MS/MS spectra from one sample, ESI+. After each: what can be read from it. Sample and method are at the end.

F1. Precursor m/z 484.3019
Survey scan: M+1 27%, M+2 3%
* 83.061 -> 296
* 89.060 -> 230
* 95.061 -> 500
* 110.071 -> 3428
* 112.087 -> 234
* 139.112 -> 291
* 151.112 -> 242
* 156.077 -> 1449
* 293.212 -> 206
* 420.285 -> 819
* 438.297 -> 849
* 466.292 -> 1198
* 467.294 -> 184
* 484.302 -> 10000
Formula only (level 4): C24H41N3O7, [M+H]+. Elutes at 8.5 min. Collision energy 30.
Fragment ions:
m/z 484.302 precursor
m/z 466.292 C24H40N3O6+ (loss of H2O)
m/z 438.297 C23H40N3O5+ (loss of CH2O2)
m/z 420.285 C23H38N3O4+ (loss of CH2O2 + H2O)
m/z 293.212 C18H29O3+
m/z 156.077 C6H10N3O2+
m/z 151.112 C10H15O+
m/z 139.112 C9H15O+
m/z 112.087 C5H10N3+
m/z 110.071 C5H8N3+
m/z 95.061 C5H7N2+
m/z 83.061 C4H7N2+

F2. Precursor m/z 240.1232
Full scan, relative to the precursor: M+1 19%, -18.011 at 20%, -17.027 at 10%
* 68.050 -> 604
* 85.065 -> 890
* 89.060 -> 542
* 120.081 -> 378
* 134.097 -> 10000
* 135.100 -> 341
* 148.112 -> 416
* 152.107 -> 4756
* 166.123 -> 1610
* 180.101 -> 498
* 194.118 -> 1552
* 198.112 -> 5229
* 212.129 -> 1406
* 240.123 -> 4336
C12H18NO4+; most likely C12H17NO4 as [M+H]+. No structure assigned. Estimated probability 0.86. Elutes at 8.5 min. Collision energy 30.
Fragment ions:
m/z 240.123 precursor
m/z 212.129 C11H18NO3+ (loss of CO)
m/z 198.112 C10H16NO3+ (loss of C2H2O)
m/z 194.118 C11H16NO2+ (loss of CH2O2)
m/z 180.101 C10H14NO2+ (loss of C2H4O2)
m/z 166.123 C10H16NO+ (loss of C2H2O3)
m/z 152.107 C9H14NO+ (loss of C3H4O3)
m/z 148.112 C10H14N+ (loss of C2H4O4)
m/z 134.097 C9H12N+
m/z 89.060 C4H9O2+
m/z 85.065 C5H9O+
m/z 68.050 C4H6N+

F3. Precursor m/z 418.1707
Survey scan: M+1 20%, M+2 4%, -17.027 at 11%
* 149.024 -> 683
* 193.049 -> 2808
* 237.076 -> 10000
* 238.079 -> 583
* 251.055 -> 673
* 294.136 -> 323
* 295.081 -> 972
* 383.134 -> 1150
C18H28NO10+; most likely C18H24O10 as [M+NH4]+. No structure assigned. Class: Benzene and substituted derivatives. Estimated probability 0.99. Elutes at 8.6 min. Collision energy 30.
Fragment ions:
m/z 383.134 C18H23O9+ (loss of H2O + NH3)
m/z 237.076 C12H13O5+
m/z 193.049 C10H9O4+
m/z 149.024 C8H5O3+

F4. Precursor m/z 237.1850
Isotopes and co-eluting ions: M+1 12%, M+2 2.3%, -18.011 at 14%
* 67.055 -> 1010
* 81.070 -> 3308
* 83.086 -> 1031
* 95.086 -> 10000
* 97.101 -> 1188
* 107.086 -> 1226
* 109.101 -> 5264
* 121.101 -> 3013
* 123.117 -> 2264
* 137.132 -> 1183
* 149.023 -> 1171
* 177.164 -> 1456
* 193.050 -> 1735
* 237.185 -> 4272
C15H25O2+; most likely C15H24O2 as [M+H]+. No structure assigned. Estimated probability 0.87. Elutes at 8.7 min. Collision energy 30.
Fragment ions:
m/z 237.185 precursor
m/z 177.164 C13H21+ (loss of C2H4O2)
m/z 137.132 C10H17+
m/z 123.117 C9H15+
m/z 121.101 C9H13+
m/z 109.101 C8H13+
m/z 107.086 C8H11+
m/z 97.101 C7H13+
m/z 95.086 C7H11+
m/z 83.086 C6H11+
m/z 81.070 C6H9+
m/z 67.055 C5H7+

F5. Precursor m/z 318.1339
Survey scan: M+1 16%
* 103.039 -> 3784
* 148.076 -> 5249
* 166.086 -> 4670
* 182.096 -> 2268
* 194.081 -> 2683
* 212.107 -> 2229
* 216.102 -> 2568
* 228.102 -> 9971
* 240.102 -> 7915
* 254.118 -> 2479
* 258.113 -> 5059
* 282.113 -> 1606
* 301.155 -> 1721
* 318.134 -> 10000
C17H20NO5+; most likely C17H19NO5 as [M+H]+. No structure assigned. Estimated probability 0.88. Elutes at 8.7 min. Collision energy 30.
Fragment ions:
m/z 318.134 precursor
m/z 282.113 C17H16NO3+ (loss of 2 H2O)
m/z 258.113 C15H16NO3+ (loss of C2H4O2)
m/z 254.118 C16H16NO2+ (loss of CH2O2 + H2O)
m/z 240.102 C15H14NO2+ (loss of C2H6O3)
m/z 228.102 C14H14NO2+ (loss of C3H6O3)
m/z 216.102 C13H14NO2+
m/z 212.107 C14H14NO+
m/z 194.081 C10H12NO3+
m/z 182.096 C13H12N+
m/z 166.086 C9H12NO2+
m/z 148.076 C9H10NO+
m/z 103.039 C4H7O3+

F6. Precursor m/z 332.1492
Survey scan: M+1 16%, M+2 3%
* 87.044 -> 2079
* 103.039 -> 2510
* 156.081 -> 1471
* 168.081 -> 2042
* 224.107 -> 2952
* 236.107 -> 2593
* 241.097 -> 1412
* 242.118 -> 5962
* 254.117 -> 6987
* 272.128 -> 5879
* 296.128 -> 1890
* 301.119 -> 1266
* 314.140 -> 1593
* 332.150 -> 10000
C18H22NO5+; most likely C18H21NO5 as [M+H]+. No structure assigned. Estimated probability 0.91. Elutes at 8.9 min. Collision energy 30.
Fragment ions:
m/z 332.150 precursor
m/z 314.140 C18H20NO4+ (loss of H2O)
m/z 296.128 C18H18NO3+ (loss of 2 H2O)
m/z 272.128 C16H18NO3+ (loss of C2H4O2)
m/z 254.117 C16H16NO2+ (loss of C2H6O3)
m/z 242.118 C15H16NO2+ (loss of C3H6O3)
m/z 236.107 C16H14NO+ (loss of C2H8O4)
m/z 224.107 C15H14NO+
m/z 168.081 C12H10N+
m/z 156.081 C11H10N+
m/z 103.039 C4H7O3+
m/z 87.044 C4H7O2+

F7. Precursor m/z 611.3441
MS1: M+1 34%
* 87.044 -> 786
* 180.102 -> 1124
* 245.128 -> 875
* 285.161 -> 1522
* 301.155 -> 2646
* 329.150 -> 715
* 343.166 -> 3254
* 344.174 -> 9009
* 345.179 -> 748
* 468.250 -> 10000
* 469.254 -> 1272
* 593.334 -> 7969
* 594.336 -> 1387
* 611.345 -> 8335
C33H47N4O7+; most likely C33H46N4O7 as [M+H]+. No structure assigned. Class: Tetrapyrroles and derivatives. Estimated probability 0.96. Elutes at 8.9 min. Collision energy 30.
Fragment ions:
m/z 611.345 precursor
m/z 593.334 C33H45N4O6+ (loss of H2O)
m/z 468.250 C26H34N3O5+
m/z 344.174 C19H24N2O4+•
m/z 343.166 C19H23N2O4+
m/z 329.150 C18H21N2O4+
m/z 301.155 C17H21N2O3+
m/z 285.161 C17H21N2O2+
m/z 245.128 C14H17N2O2+
m/z 180.102 C10H14NO2+
m/z 87.044 C4H7O2+

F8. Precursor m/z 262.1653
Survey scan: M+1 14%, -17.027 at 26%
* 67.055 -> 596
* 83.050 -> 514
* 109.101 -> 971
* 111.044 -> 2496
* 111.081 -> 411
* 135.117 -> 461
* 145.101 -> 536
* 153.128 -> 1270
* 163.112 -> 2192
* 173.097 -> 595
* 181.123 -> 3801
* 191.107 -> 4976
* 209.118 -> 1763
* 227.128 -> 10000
C12H24NO5+; most likely C12H20O5 as [M+NH4]+. No structure assigned. Estimated probability 0.99. Elutes at 8.9 min. Collision energy 30.
Structure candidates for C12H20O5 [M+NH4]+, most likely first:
0.30 4-Oxododecanedioic acid, O=C(O)CCCCCCCC(=O)CCC(=O)O
0.04 6-Oxododecanedioic acid, O=C(O)CCCCCC(=O)CCCCC(=O)O
0.66 not listed
Fragment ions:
m/z 227.128 C12H19O4+ (loss of H2O + NH3)
m/z 209.118 C12H17O3+ (loss of 2 H2O + NH3)
m/z 191.107 C12H15O2+ (loss of H9NO3)
m/z 181.123 C11H17O2+ (loss of CH7NO3)
m/z 173.097 C12H13O+ (loss of H11NO4)
m/z 163.112 C11H15O+ (loss of CH9NO4)
m/z 153.128 C10H17O+
m/z 145.101 C11H13+
m/z 135.117 C10H15+
m/z 111.081 C7H11O+
m/z 111.044 C6H7O2+
m/z 109.101 C8H13+
m/z 83.050 C5H7O+
m/z 67.055 C5H7+

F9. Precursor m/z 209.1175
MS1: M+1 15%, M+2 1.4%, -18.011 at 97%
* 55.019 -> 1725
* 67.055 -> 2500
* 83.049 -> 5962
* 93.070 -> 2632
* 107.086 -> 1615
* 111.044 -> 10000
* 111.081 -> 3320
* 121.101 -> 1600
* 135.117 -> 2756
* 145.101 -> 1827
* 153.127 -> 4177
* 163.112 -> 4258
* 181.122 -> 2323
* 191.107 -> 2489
The ion is C12H17O3+. May be an in-source fragment. Estimated probability 1.00. May be an in-source fragment of F8. Elutes at 8.9 min. Collision energy 30.
Fragment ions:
m/z 191.107 C12H15O2+ (loss of H2O)
m/z 181.122 C11H17O2+ (loss of CO)
m/z 163.112 C11H15O+ (loss of CH2O2)
m/z 153.127 C10H17O+ (loss of C2O2)
m/z 145.101 C11H13+ (loss of CH2O2 + H2O)
m/z 135.117 C10H15+ (loss of C2H2O3)
m/z 121.101 C9H13+ (loss of C3H4O3)
m/z 111.081 C7H11O+ (loss of C5H6O2)
m/z 111.044 C6H7O2+ (loss of C6H10O)
m/z 107.086 C8H11+
m/z 93.070 C7H9+
m/z 83.049 C5H7O+
m/z 67.055 C5H7+
m/z 55.019 C3H3O+

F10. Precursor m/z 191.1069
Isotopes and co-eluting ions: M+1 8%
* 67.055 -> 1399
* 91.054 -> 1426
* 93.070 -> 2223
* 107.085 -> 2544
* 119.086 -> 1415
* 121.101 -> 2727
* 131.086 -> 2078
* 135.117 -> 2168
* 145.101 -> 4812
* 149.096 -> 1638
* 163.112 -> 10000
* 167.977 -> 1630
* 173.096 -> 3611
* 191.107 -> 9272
The ion is C12H15O2+. Estimated probability 0.99. Possibly an in-source product of F8. Elutes at 8.9 min. Collision energy 30.
Fragment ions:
m/z 191.107 precursor
m/z 173.096 C12H13O+ (loss of H2O)
m/z 163.112 C11H15O+ (loss of CO)
m/z 149.096 C10H13O+ (loss of C2H2O)
m/z 145.101 C11H13+ (loss of CH2O2)
m/z 135.117 C10H15+ (loss of C2O2)
m/z 131.086 C10H11+ (loss of C2H4O2)
m/z 121.101 C9H13+ (loss of C3H2O2)
m/z 119.086 C9H11+ (loss of C3H4O2)
m/z 107.085 C8H11+ (loss of C4H4O2)
m/z 93.070 C7H9+ (loss of C5H6O2)
m/z 91.054 C7H7+
m/z 67.055 C5H7+

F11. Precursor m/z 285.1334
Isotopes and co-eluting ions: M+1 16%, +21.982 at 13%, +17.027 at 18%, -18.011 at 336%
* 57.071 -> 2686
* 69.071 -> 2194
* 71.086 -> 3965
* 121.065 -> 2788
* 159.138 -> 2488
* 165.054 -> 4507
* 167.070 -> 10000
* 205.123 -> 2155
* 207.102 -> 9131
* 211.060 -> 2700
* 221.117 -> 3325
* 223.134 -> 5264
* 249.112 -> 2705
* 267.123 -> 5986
C14H21O6+; most likely C14H20O6 as [M+H]+. No structure assigned. Estimated probability 0.95. Elutes at 9.0 min. Collision energy 30.
Structure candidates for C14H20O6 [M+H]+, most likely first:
0.11 Cc1c(CCCC(C)O)oc(CCC(=O)O)c1C(=O)O
0.03 Rhytismatone A, CCCCCCCC(O)=C1C(=O)CC(C(=O)O)OC1=O
0.03 CCCCC(O)c1oc(CCC(=O)O)c(C(=O)O)c1C (in silico)
0.83 not listed
Fragment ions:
m/z 267.123 C14H19O5+ (loss of H2O)
m/z 249.112 C14H17O4+ (loss of 2 H2O)
m/z 223.134 C13H19O3+ (loss of CH2O3)
m/z 221.117 C13H17O3+ (loss of CH2O2 + H2O)
m/z 211.060 C10H11O5+ (loss of C4H10O)
m/z 207.102 C12H15O3+ (loss of C2H6O3)
m/z 205.123 C13H17O2+ (loss of CH4O4)
m/z 167.070 C9H11O3+
m/z 165.054 C9H9O3+
m/z 121.065 C8H9O+
m/z 71.086 C5H11+
m/z 69.071 C5H9+
m/z 57.071 C4H9+

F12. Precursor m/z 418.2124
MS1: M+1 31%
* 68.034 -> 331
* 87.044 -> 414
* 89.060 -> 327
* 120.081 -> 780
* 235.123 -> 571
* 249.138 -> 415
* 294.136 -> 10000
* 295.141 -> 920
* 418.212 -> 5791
Not annotated. Elutes at 9.0 min. Collision energy 30.

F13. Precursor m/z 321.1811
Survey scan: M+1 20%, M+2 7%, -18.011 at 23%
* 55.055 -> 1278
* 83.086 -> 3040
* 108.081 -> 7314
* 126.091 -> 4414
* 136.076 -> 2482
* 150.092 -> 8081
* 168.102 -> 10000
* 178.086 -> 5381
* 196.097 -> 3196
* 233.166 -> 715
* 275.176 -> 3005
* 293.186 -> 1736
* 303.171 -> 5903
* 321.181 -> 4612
C17H25N2O4+; most likely C17H24N2O4 as [M+H]+. No structure assigned. Estimated probability 0.92. Elutes at 9.1 min. Collision energy 30.
Fragment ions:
m/z 321.181 precursor
m/z 303.171 C17H23N2O3+ (loss of H2O)
m/z 293.186 C16H25N2O3+ (loss of CO)
m/z 275.176 C16H23N2O2+ (loss of CH2O2)
m/z 233.166 C14H21N2O+ (loss of C3H4O3)
m/z 196.097 C10H14NO3+
m/z 178.086 C10H12NO2+
m/z 168.102 C9H14NO2+
m/z 150.092 C9H12NO+
m/z 136.076 C8H10NO+
m/z 126.091 C7H12NO+
m/z 108.081 C7H10N+
m/z 83.086 C6H11+
m/z 55.055 C4H7+

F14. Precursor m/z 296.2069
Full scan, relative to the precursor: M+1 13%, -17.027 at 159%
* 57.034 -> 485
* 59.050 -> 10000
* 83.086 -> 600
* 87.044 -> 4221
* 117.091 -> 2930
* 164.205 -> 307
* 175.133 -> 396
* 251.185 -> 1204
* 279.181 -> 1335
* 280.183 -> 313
C13H30NO6+; most likely C13H26O6 as [M+NH4]+. No structure assigned. Estimated probability 0.98. Elutes at 9.4 min. Collision energy 30.
Structure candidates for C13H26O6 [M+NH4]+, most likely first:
0.09 CC(O)COC(C)COC(C)COC(C)COC=O (in silico)
0.03 O=COCCCOCCCOCCCOCCCO (in silico)
0.03 CC(COC(C)COC(C)COC(C)CO)OC=O (in silico)
0.85 not listed
Fragment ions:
m/z 279.181 C13H27O6+ (loss of NH3)
m/z 251.185 C12H27O5+ (loss of CH3NO)
m/z 117.091 C6H13O2+
m/z 87.044 C4H7O2+
m/z 83.086 C6H11+
m/z 59.050 C3H7O+
m/z 57.034 C3H5O+

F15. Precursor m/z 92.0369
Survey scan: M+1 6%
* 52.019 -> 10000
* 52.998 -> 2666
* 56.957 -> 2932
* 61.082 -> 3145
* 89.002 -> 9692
No confident match or formula. Elutes at 9.6 min. Collision energy 30.

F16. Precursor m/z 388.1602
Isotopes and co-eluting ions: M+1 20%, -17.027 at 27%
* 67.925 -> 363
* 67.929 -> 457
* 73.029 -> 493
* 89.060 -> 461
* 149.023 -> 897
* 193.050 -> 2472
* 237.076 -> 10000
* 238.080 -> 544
C17H26NO9+; most likely C17H22O9 as [M+NH4]+. No structure assigned. Class: Benzene and substituted derivatives. Estimated probability 0.93. Elutes at 9.7 min. Collision energy 30.
Fragment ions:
m/z 237.076 C12H13O5+
m/z 193.050 C10H9O4+
m/z 149.023 C8H5O3+
m/z 89.060 C4H9O2+
m/z 73.029 C3H5O2+

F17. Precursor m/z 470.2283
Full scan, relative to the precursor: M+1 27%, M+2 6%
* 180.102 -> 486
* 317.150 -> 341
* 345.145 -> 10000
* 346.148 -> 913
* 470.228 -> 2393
No confident match or formula. Elutes at 9.9 min. Collision energy 30.

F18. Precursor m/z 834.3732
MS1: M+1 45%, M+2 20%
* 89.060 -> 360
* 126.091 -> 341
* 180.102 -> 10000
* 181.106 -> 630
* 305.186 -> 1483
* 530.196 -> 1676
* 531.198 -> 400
No confident match or formula. Elutes at 9.9 min. Collision energy 30.

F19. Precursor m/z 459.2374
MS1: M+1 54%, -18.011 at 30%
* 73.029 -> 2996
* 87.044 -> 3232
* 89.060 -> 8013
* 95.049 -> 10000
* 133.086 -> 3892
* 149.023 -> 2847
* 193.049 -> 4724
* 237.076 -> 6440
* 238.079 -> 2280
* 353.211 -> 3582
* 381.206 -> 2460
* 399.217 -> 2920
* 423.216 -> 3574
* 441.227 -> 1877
Best ion formula, uncertain: C26H35O7+. Estimated probability 0.82. Elutes at 10.2 min. Collision energy 30.
Fragment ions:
m/z 441.227 C26H33O6+ (loss of H2O)
m/z 423.216 C26H31O5+ (loss of 2 H2O)
m/z 399.217 C24H31O5+ (loss of C2H4O2)
m/z 381.206 C24H29O4+ (loss of C2H6O3)
m/z 353.211 C23H29O3+
m/z 237.076 C12H13O5+
m/z 193.049 C10H9O4+
m/z 149.023 C8H5O3+
m/z 95.049 C6H7O+
m/z 87.044 C4H7O2+
m/z 73.029 C3H5O2+

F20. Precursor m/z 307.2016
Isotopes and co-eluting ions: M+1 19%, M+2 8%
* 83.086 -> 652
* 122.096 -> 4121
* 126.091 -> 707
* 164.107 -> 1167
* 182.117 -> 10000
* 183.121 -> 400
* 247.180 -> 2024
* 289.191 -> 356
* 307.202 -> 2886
Best ion formula, uncertain: C17H27N2O3+. Estimated probability 0.51. Elutes at 10.5 min. Collision energy 30.
Fragment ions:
m/z 307.202 precursor
m/z 247.180 C15H23N2O+ (loss of C2H4O2)
m/z 182.117 C10H16NO2+
m/z 164.107 C10H14NO+
m/z 126.091 C7H12NO+
m/z 122.096 C8H12N+
m/z 83.086 C6H11+

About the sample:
MS platform: Thermo Scientific Q Exactive Plus
MassIVE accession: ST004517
